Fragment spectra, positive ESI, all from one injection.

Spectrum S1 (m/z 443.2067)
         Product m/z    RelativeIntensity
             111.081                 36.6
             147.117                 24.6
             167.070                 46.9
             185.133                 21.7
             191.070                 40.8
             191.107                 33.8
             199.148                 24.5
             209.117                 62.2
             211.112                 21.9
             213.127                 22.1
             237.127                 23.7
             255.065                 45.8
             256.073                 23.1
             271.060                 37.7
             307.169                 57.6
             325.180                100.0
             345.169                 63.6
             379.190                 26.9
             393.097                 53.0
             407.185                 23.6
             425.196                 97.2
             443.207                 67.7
Composition C25H31O7+; not identified further. RT 41.2 min.
Peaks: 111.081 C7H11O+ | 147.117 C11H15+ | 167.070 C9H11O3+ | 185.133 C14H17+ | 191.070 C11H11O3+ | 191.107 C12H15O2+ | 199.148 C15H19+ | 209.117 C12H17O3+ | 211.112 C15H15O+ | 213.127 C15H17O+ | 237.127 C17H17O+ | 255.065 C15H11O4+ | 256.073 C15H12O4+• | 271.060 C15H11O5+ | 307.169 C21H23O2+ | 325.180 C21H25O3+ | 345.169 C20H25O5+ | 379.190 C24H27O4+ | 407.185 C25H27O5+ | 425.196 C25H29O6+ | 443.207 precursor

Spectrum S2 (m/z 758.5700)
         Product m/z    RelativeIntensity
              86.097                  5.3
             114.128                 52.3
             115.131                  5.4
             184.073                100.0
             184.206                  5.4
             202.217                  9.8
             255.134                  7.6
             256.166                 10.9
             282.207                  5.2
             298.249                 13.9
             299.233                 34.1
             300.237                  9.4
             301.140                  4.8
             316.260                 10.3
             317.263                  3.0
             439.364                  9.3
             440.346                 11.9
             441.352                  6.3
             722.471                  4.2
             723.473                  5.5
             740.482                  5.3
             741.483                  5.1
PC 34:2, C42H80NO8P, [M+H]+; phosphatidylcholine by its class-specific fragments. RT 42.5 min.
Peaks: 86.097 C5H12N+ | 114.128 C7H16N+ | 184.073 C5H15NO4P+ | 184.206 C12H26N+ | 202.217 C12H28NO+ | 282.207 C16H28NO3+ | 441.352 C26H50O3P+

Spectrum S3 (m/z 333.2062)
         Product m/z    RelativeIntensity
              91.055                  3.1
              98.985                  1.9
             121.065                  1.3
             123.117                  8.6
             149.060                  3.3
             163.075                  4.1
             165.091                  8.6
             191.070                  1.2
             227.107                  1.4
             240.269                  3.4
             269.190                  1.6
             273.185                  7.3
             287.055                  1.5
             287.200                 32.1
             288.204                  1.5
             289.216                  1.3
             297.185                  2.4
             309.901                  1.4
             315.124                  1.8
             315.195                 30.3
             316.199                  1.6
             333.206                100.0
C20H29O4+; most likely C20H28O4 as [M+H]+. No structure assigned. RT 41.3 min.
Peaks: 91.055 C7H7+ | 123.117 C9H15+ | 149.060 C9H9O2+ | 163.075 C10H11O2+ | 165.091 C10H13O2+ | 269.190 C19H25O+ | 273.185 C18H25O2+ | 287.200 C19H27O2+ | 289.216 C19H29O2+ | 297.185 C20H25O2+ | 315.195 C20H27O3+ | 333.206 precursor
Ranked candidates for C20H28O4 [M+H]+: Marrubiin, CC1CC2OC(=O)C3(C)CCCC(C)(C23)C1(O)CCc1ccoc1: 0.16 | CC1=C(CCC2=CC(=O)OC2O)C2(C)CCCC(C)(C)C2CC1=O: 0.08 | CC1C(=O)OC2OC(=O)C3CCC(C4(C)CCCC(C)(C)C4)=C1C23: 0.04 | not listed: 0.72

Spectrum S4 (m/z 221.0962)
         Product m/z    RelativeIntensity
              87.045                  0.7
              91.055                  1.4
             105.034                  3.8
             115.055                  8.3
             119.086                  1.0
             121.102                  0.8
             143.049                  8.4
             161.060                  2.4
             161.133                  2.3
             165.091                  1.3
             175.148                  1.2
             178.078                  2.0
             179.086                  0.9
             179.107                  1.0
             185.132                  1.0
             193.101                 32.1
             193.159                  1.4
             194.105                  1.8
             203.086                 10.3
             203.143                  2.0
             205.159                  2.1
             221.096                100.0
Composition C16H13O+; not identified further. RT 40.6 min.
Peaks: 91.055 C7H7+ | 105.034 C7H5O+ | 115.055 C9H7+ | 143.049 C10H7O+ | 193.101 C15H13+ | 203.086 C16H11+ | 221.096 precursor

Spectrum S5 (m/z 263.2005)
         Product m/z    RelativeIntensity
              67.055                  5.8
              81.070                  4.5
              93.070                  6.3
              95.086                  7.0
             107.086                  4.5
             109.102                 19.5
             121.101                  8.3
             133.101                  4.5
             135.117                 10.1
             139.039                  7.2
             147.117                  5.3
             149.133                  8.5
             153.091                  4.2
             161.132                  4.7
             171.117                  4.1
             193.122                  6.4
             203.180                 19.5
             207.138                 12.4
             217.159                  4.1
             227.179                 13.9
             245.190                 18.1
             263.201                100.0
Composition C17H27O2+; not identified further. RT 42.5 min.
Peaks: 67.055 C5H7+ | 81.070 C6H9+ | 93.070 C7H9+ | 95.086 C7H11+ | 107.086 C8H11+ | 109.102 C8H13+ | 121.101 C9H13+ | 133.101 C10H13+ | 135.117 C10H15+ | 147.117 C11H15+ | 149.133 C11H17+ | 153.091 C9H13O2+ | 161.132 C12H17+ | 193.122 C12H17O2+ | 203.180 C15H23+ | 207.138 C13H19O2+ | 217.159 C15H21O+ | 227.179 C17H23+ | 245.190 C17H25O+ | 263.201 precursor

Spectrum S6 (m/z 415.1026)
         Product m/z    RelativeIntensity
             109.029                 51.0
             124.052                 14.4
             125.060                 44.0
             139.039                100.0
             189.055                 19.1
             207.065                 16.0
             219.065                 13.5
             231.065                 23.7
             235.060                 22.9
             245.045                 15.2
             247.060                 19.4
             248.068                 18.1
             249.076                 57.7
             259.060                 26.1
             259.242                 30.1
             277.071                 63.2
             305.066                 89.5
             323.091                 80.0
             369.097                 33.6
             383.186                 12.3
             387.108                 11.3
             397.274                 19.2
Composition C21H19O9+; not identified further. RT 42.2 min.
Peaks: 109.029 C6H5O2+ | 124.052 C7H8O2+• | 125.060 C7H9O2+ | 139.039 C7H7O3+ | 189.055 C11H9O3+ | 207.065 C11H11O4+ | 219.065 C12H11O4+ | 231.065 C13H11O4+ | 235.060 C12H11O5+ | 245.045 C13H9O5+ | 247.060 C13H11O5+ | 248.068 C13H12O5+• | 249.076 C13H13O5+ | 259.060 C14H11O5+ | 277.071 C14H13O6+ | 305.066 C15H13O7+ | 323.091 C19H15O5+ | 369.097 C20H17O7+ | 387.108 C20H19O8+

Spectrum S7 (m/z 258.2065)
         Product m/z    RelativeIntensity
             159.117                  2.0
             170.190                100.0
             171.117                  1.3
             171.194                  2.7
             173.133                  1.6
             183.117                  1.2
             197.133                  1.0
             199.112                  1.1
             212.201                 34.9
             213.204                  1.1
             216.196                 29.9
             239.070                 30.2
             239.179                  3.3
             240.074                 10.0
C14H28NO3+; most likely C14H27NO3 as [M+H]+. No structure assigned. RT 42.5 min.
Peaks: 170.190 C11H24N+ | 212.201 C13H26NO+ | 216.196 C12H26NO2+
Ranked candidates for C14H27NO3 [M+H]+: 2-acetamidododecanoic acid, CCCCCCCCCCC(NC(C)=O)C(=O)O: 0.43 | not listed: 0.57

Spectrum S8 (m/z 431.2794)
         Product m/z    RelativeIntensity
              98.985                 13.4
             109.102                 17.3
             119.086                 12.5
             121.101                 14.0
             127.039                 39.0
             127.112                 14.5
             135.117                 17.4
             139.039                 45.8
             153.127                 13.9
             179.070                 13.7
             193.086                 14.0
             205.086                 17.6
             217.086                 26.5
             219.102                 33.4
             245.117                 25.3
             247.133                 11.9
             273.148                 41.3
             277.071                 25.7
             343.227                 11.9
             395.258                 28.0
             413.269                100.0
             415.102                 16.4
Composition C26H39O5+; not identified further. RT 41.8 min.
Peaks: 109.102 C8H13+ | 119.086 C9H11+ | 121.101 C9H13+ | 127.039 C6H7O3+ | 127.112 C8H15O+ | 135.117 C10H15+ | 139.039 C7H7O3+ | 153.127 C10H17O+ | 179.070 C10H11O3+ | 193.086 C11H13O3+ | 205.086 C12H13O3+ | 217.086 C13H13O3+ | 219.102 C13H15O3+ | 245.117 C15H17O3+ | 247.133 C15H19O3+ | 273.148 C17H21O3+ | 343.227 C22H31O3+ | 395.258 C26H35O3+ | 413.269 C26H37O4+

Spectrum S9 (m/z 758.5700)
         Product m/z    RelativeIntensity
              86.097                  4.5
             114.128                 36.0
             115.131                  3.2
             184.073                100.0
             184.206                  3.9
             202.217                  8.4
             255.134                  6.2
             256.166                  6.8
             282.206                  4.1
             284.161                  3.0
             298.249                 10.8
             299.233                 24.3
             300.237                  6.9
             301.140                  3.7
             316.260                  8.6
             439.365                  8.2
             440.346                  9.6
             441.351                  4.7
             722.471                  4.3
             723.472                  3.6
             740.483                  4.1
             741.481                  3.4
Fragments are those of a phosphatidylcholine. Mass fits PC 34:2, C42H80NO8P, as [M+H]+. Only the total of carbons and double bonds is known. RT 42.0 min.
Peaks: 86.097 C5H12N+ | 114.128 C7H16N+ | 184.073 C5H15NO4P+ | 202.217 C12H28NO+ | 282.206 C16H28NO3+

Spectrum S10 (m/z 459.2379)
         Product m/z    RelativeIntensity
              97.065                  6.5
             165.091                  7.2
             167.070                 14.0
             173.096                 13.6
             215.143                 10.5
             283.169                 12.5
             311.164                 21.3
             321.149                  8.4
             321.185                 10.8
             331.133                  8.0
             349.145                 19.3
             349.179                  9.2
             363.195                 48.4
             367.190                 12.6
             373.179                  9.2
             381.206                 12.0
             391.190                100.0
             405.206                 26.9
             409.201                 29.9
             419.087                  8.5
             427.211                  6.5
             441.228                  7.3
Formula C26H34O7, ion [M+H]+. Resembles Preaustinoid A2 (COC(=O)C12C(=C)C(C)(CC3C4(C)C=CC(=O)OC(C)(C)C4CCC31C)C(=O)C(C)(O)C2=O) but not peak for peak; possibly an isomer. RT 41.7 min.
Peaks: 97.065 C6H9O+ | 173.096 C12H13O+ | 215.143 C15H19O+ | 283.169 C19H23O2+ | 311.164 C20H23O3+ | 321.185 C22H25O2+ | 349.179 C23H25O3+ | 363.195 C24H27O3+ | 367.190 C23H27O4+ | 373.179 C25H25O3+ | 381.206 C24H29O4+ | 391.190 C25H27O4+ | 405.206 C26H29O4+ | 409.201 C25H29O5+ | 427.211 C25H31O6+ | 441.228 C26H33O6+

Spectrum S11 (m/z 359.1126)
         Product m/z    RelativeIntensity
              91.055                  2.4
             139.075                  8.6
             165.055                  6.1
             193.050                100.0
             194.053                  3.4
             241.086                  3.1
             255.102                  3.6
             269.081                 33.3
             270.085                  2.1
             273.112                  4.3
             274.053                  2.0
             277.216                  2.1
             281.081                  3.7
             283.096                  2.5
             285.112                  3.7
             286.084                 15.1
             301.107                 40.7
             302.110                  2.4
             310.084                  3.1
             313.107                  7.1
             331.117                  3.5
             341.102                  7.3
C19H19O7+; most likely C19H18O7 as [M+H]+. No structure assigned. RT 40.9 min.
Peaks: 139.075 C8H11O2+ | 165.055 C9H9O3+ | 193.050 C10H9O4+ | 269.081 C16H13O4+ | 273.112 C16H17O4+ | 286.084 C16H14O5+• | 301.107 C17H17O5+ | 313.107 C18H17O5+ | 341.102 C19H17O6+

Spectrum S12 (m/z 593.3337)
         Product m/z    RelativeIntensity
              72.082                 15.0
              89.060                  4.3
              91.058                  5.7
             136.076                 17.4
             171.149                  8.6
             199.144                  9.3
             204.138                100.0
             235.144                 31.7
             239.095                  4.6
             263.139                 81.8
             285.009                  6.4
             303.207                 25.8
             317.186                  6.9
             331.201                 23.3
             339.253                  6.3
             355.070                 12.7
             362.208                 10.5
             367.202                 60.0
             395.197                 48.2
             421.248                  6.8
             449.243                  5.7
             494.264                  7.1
C33H45N4O6+; most likely C33H44N4O6 as [M+H]+. No structure assigned. RT 41.6 min.
Peaks: 72.082 C4H10N+ | 136.076 C8H10NO+ | 171.149 C9H19N2O+ | 199.144 C10H19N2O2+ | 204.138 C13H18NO+ | 235.144 C13H19N2O2+ | 263.139 C14H19N2O3+ | 303.207 C18H27N2O2+ | 317.186 C18H25N2O3+ | 331.201 C19H27N2O3+ | 355.070 C16H11N4O6+ | 362.208 C19H28N3O4+ | 367.202 C22H27N2O3+ | 395.197 C23H27N2O4+ | 421.248 C26H33N2O3+ | 449.243 C27H33N2O4+ | 494.264 C28H36N3O5+

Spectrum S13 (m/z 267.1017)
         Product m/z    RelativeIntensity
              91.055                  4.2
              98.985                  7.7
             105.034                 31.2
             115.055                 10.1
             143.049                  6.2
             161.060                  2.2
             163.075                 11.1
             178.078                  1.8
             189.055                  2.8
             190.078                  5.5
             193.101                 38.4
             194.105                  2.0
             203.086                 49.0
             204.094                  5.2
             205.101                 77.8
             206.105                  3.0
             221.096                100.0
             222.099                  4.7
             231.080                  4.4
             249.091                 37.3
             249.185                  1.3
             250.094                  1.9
Composition C17H15O3+; not identified further. RT 41.3 min.
Peaks: 91.055 C7H7+ | 105.034 C7H5O+ | 115.055 C9H7+ | 143.049 C10H7O+ | 163.075 C10H11O2+ | 193.101 C15H13+ | 203.086 C16H11+ | 205.101 C16H13+ | 221.096 C16H13O+ | 231.080 C17H11O+ | 249.091 C17H13O2+

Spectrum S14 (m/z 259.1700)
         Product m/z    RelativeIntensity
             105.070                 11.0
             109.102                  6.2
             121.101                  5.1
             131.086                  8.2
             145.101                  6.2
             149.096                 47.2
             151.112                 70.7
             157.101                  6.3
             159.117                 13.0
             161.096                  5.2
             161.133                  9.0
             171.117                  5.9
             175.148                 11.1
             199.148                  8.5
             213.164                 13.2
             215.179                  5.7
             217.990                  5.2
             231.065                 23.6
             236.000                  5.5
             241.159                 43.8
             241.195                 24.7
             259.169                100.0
Composition C17H23O2+; not identified further. RT 41.0 min.
Peaks: 105.070 C8H9+ | 109.102 C8H13+ | 121.101 C9H13+ | 131.086 C10H11+ | 145.101 C11H13+ | 149.096 C10H13O+ | 151.112 C10H15O+ | 157.101 C12H13+ | 159.117 C12H15+ | 161.096 C11H13O+ | 161.133 C12H17+ | 171.117 C13H15+ | 175.148 C13H19+ | 199.148 C15H19+ | 213.164 C16H21+ | 215.179 C16H23+ | 241.159 C17H21O+ | 259.169 precursor

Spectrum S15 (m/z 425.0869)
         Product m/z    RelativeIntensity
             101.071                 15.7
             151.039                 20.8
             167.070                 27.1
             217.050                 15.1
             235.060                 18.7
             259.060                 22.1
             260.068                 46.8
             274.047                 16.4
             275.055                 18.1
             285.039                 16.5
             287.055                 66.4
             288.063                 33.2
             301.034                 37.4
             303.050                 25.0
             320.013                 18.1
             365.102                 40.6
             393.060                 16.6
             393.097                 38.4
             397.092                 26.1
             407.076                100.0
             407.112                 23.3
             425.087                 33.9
Composition C22H17O9+; not identified further. RT 41.0 min.
Peaks: 151.039 C8H7O3+ | 217.050 C12H9O4+ | 235.060 C12H11O5+ | 259.060 C14H11O5+ | 260.068 C14H12O5+• | 274.047 C14H10O6+• | 275.055 C14H11O6+ | 285.039 C15H9O6+ | 287.055 C15H11O6+ | 288.063 C15H12O6+• | 301.034 C15H9O7+ | 303.050 C15H11O7+ | 393.060 C21H13O8+ | 397.092 C21H17O8+ | 407.076 C22H15O8+ | 425.087 precursor

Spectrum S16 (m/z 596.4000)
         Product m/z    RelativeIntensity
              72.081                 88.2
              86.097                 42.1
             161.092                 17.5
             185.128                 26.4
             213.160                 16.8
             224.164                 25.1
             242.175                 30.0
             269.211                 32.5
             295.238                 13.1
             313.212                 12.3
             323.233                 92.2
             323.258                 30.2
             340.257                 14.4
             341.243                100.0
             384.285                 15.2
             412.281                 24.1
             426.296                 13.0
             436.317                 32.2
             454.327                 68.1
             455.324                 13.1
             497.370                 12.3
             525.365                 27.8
C30H54N5O7+; most likely C30H53N5O7 as [M+H]+. No structure assigned. RT 42.0 min.
Peaks: 72.081 C4H10N+ | 86.097 C5H12N+ | 161.092 C6H13N2O3+ | 185.128 C9H17N2O2+ | 213.160 C11H21N2O2+ | 224.164 C13H22NO2+ | 242.175 C13H24NO3+ | 269.211 C16H29O3+ | 295.238 C17H31N2O2+ | 313.212 C16H29N2O4+ | 323.233 C18H31N2O3+ | 340.257 C13H34N5O5+ | 341.243 C18H33N2O4+ | 384.285 C20H38N3O4+ | 412.281 C21H38N3O5+ | 426.296 C22H40N3O5+ | 436.317 C24H42N3O4+ | 455.324 C23H43N4O5+ | 497.370 C26H49N4O5+ | 525.365 C27H49N4O6+

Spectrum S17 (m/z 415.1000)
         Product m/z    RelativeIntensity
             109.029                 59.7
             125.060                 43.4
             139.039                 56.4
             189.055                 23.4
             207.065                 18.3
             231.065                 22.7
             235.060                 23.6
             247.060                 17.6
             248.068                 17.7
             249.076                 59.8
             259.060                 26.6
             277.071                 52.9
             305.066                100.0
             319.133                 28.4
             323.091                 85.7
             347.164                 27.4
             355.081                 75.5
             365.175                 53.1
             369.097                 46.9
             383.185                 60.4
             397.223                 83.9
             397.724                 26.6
C21H19O9+; most likely C21H18O9 as [M+H]+. No structure assigned. RT 41.4 min.
Peaks: 109.029 C6H5O2+ | 125.060 C7H9O2+ | 139.039 C7H7O3+ | 189.055 C11H9O3+ | 207.065 C11H11O4+ | 231.065 C13H11O4+ | 235.060 C12H11O5+ | 247.060 C13H11O5+ | 248.068 C13H12O5+• | 249.076 C13H13O5+ | 259.060 C14H11O5+ | 277.071 C14H13O6+ | 305.066 C15H13O7+ | 323.091 C19H15O5+ | 355.081 C19H15O7+ | 369.097 C20H17O7+

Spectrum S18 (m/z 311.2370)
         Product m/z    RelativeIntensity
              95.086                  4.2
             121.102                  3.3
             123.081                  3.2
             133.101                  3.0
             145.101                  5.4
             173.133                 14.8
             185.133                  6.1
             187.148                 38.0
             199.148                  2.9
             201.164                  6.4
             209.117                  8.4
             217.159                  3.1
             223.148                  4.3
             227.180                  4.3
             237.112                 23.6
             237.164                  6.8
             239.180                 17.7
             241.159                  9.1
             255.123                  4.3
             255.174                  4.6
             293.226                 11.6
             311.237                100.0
Composition C22H31O+; not identified further. RT 40.7 min.
Peaks: 95.086 C7H11+ | 121.102 C9H13+ | 123.081 C8H11O+ | 133.101 C10H13+ | 145.101 C11H13+ | 173.133 C13H17+ | 185.133 C14H17+ | 187.148 C14H19+ | 199.148 C15H19+ | 201.164 C15H21+ | 217.159 C15H21O+ | 223.148 C17H19+ | 227.180 C17H23+ | 237.164 C18H21+ | 239.180 C18H23+ | 241.159 C17H21O+ | 255.174 C18H23O+ | 293.226 C22H29+ | 311.237 precursor

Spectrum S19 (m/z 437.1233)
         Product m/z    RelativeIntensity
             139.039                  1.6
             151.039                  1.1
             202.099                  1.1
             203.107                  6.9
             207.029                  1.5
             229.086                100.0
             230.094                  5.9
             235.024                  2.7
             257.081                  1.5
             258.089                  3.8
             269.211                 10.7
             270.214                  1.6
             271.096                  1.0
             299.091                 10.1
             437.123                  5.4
Composition C24H21O8+; not identified further. RT 42.1 min.
Peaks: 203.107 C13H15O2+ | 229.086 C14H13O3+ | 299.091 C17H15O5+ | 437.123 precursor

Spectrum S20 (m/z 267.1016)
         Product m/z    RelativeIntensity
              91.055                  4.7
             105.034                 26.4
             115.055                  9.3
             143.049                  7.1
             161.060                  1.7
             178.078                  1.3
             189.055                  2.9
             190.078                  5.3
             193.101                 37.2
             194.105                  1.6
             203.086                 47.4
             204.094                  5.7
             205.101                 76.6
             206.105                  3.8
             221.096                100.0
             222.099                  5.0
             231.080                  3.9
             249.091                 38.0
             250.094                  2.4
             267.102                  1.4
Composition C17H15O3+; not identified further. Class: Dihydrofurans. RT 40.8 min.
Peaks: 91.055 C7H7+ | 105.034 C7H5O+ | 115.055 C9H7+ | 143.049 C10H7O+ | 193.101 C15H13+ | 203.086 C16H11+ | 205.101 C16H13+ | 221.096 C16H13O+ | 249.091 C17H13O2+ | 267.102 precursor

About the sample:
Sample origin: Aspergillus nidulans
Mass spectrometer: Q Exactive
Preparation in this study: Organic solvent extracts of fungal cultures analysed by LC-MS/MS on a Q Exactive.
Study design: Aspergillus nidulans wild type is compared with a strain in which the histone deacetylase RpdA is knocked down, to see how HDAC loss changes the secondary metabolome. Three biological replicates of each strain were extracted with organic solvent.
Extract: organic solvent extract
Strain: FGSC A4
Genotype: rpdA knockdown
Study: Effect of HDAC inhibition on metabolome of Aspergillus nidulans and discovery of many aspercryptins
